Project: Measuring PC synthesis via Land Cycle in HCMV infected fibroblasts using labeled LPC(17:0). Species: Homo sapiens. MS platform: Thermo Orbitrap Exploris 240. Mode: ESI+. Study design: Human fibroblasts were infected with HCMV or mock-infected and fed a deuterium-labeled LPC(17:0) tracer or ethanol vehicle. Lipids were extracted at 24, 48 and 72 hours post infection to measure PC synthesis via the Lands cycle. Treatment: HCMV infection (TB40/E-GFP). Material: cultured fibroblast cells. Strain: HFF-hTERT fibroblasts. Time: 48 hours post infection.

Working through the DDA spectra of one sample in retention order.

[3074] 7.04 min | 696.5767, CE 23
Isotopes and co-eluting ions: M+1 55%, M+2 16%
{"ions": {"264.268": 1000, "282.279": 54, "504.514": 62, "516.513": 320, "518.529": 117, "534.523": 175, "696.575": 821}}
Fragment formulas: 534.523 C35H68NO2+, 518.529 C35H68NO+, 516.513 C35H66NO+, 504.514 C34H66NO+, 282.279 C18H36NO+, 264.268 C18H34N+. Lipid HexCer 35:1;O2 (C41H79NO8, [M+H-H2O]+); chains and positions are not fixed.

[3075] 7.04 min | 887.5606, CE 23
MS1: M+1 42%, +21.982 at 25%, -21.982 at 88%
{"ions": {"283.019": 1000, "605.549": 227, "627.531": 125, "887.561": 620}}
C45H85NaO13P+; most likely C45H85O13P as [M+Na]+. No structure assigned. Likely class: Glycerophospholipids.

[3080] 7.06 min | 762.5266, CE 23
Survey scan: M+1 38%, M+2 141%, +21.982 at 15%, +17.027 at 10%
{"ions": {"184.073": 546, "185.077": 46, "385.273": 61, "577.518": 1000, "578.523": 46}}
Assigned ions: 577.518 C37H69O4+, 385.273 C25H37O3+. phosphatidylserine; PS 34:1; C40H76NO10P; [M+H]+. Only the total of carbons and double bonds is known.

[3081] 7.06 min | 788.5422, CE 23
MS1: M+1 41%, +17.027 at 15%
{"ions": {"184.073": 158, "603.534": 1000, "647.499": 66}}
Fragments are those of a phosphatidylserine. Mass fits PS 36:2, C42H78NO10P, as [M+H]+.

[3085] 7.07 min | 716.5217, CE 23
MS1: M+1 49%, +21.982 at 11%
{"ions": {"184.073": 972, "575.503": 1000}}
Composition C39H75NO8P+; not identified further. Likely class: Glycerophospholipids.

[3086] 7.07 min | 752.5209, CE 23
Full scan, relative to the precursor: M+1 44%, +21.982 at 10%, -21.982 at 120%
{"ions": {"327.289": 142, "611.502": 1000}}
phosphatidylethanolamine; PE 37:5; C42H74NO8P; [M+H]+. Sum composition; the individual chains are not resolved.

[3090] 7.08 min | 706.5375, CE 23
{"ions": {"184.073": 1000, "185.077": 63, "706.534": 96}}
Lipid PC 30:0 (C38H76NO8P, [M+H]+); chains and positions are not fixed.

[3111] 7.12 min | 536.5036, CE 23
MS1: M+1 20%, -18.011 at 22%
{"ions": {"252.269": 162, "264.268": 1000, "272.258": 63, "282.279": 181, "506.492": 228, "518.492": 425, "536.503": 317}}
Fragments are those of a ceramide. Mass fits Cer 18:1;O2/16:1, C34H65NO3, as [M+H]+. Double-bond positions are not determined.

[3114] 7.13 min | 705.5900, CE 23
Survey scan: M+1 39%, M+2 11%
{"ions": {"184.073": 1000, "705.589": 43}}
Composition C39H82N2O6P+; not identified further. Likely class: Sphingolipids.

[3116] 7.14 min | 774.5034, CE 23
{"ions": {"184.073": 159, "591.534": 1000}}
Best ion formula, uncertain: C42H74NNaO8P+.

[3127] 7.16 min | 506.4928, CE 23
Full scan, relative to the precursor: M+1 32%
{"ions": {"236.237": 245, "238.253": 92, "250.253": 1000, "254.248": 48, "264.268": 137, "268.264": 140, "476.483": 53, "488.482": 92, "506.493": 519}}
Main product ions: 488.482 C33H62NO+, 268.264 C17H34NO+, 264.268 C18H34N+, 250.253 C17H32N+, 238.253 C16H32N+, 236.237 C16H30N+. Composition C33H64NO2+; not identified further. Likely class: Sphingolipids.

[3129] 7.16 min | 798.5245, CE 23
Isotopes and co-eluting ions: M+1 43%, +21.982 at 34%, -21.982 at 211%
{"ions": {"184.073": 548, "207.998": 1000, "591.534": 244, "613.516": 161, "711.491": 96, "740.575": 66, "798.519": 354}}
C41H78NNaO10P+; most likely C41H78NO10P as [M+Na]+. No structure assigned. Likely class: Glycerophospholipids.

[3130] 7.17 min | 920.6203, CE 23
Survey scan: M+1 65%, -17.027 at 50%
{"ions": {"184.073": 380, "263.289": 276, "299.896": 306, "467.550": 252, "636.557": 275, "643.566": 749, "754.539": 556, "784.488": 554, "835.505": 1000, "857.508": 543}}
Formula only (level 4): ion C48H91NO13P+; adduct uncertain.

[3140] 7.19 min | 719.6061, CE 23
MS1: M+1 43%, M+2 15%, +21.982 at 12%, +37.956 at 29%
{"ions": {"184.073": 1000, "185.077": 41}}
Lipid SM 35:0;O2 (C40H83N2O6P, [M+H]+); chains and positions are not fixed.

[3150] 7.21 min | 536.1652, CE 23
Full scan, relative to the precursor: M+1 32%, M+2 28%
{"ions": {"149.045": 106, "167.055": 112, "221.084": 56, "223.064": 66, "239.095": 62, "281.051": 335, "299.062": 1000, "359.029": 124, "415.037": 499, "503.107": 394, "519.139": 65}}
No confident match or formula.

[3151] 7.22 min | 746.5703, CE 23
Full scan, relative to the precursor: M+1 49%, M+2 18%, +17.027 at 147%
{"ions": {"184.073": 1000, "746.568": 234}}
Lipid PC 33:1 (C41H80NO8P, [M+H]+); chains and positions are not fixed.

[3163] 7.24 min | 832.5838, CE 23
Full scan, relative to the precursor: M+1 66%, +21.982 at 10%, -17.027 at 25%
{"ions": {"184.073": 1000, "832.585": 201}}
C48H83NO8P+; most likely C48H82NO8P as [M+H]+. No structure assigned. Likely class: Glycerophospholipids.

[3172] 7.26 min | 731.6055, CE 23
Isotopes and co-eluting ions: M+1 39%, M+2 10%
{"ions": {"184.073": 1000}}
Composition C41H84N2O6P+; not identified further. Likely class: Sphingolipids.

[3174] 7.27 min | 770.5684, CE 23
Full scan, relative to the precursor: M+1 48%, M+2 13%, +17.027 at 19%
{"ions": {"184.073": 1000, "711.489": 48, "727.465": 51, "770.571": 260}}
Composition C43H81NO8P+; not identified further. Likely class: Glycerophospholipids.

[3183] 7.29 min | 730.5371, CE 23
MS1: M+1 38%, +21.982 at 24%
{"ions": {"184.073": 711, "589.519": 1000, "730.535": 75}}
Composition C40H77NO8P+; not identified further. Likely class: Glycerophospholipids.

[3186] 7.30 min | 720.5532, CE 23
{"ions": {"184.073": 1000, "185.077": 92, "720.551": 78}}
Lipid PC 31:0 (C39H78NO8P, [M+H]+); chains and positions are not fixed.

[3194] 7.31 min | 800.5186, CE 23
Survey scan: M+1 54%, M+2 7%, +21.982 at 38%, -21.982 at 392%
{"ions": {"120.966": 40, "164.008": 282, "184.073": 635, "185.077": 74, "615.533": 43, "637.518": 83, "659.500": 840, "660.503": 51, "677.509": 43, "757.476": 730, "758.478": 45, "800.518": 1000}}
Peaks explained: 757.476 C42H71NaO8P+, 164.008 C2H8NNaO4P+. Composition C44H76NNaO8P+; not identified further. Likely class: Glycerophospholipids.

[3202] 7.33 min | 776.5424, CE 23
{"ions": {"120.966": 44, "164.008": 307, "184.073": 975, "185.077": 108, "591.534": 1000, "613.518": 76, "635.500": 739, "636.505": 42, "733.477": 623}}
C41H79NO10P+; most likely C41H78NO10P as [M+H]+. No structure assigned. Likely class: Glycerophospholipids.

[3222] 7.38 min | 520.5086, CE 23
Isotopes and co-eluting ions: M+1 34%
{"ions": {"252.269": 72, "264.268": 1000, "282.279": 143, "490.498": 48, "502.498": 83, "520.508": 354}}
Composition C34H66NO2+; not identified further. Likely class: Sphingolipids.

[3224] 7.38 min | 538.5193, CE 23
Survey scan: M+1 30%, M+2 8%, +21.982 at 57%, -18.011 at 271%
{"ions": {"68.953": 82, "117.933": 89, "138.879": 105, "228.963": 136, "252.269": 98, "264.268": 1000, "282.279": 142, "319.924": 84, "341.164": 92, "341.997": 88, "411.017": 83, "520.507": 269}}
[M+H]+ of Cer 18:1;O2/16:0, C34H67NO3 (rule-based lipid annotation).

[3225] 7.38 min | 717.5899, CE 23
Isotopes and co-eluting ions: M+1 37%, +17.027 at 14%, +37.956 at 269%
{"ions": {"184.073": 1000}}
C40H82N2O6P+; most likely C40H81N2O6P as [M+H]+. No structure assigned. Likely class: Sphingolipids.

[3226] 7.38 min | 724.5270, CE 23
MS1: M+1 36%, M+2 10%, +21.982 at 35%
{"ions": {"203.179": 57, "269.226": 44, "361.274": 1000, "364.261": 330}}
Main product ions: 364.261 C18H39NO4P+, 361.274 C23H37O3+, 269.226 C20H29+, 203.179 C15H23+. Composition C41H75NO7P+; not identified further. Likely class: Glycerophospholipids.

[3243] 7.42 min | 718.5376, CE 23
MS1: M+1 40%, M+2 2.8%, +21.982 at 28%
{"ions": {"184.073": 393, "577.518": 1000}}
Main product ions: 577.518 C37H69O4+, 184.073 C5H15NO4P+. Composition C39H77NO8P+; not identified further. Likely class: Glycerophospholipids.

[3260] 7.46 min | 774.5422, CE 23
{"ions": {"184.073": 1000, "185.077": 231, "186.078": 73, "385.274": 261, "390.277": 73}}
Composition C45H77NO7P+; not identified further. Likely class: Glycerophospholipids.

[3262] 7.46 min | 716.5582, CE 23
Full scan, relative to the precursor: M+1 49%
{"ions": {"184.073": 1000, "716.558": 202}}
C40H79NO7P+; most likely C40H78NO7P as [M+H]+. No structure assigned. Likely class: Glycerophospholipids.
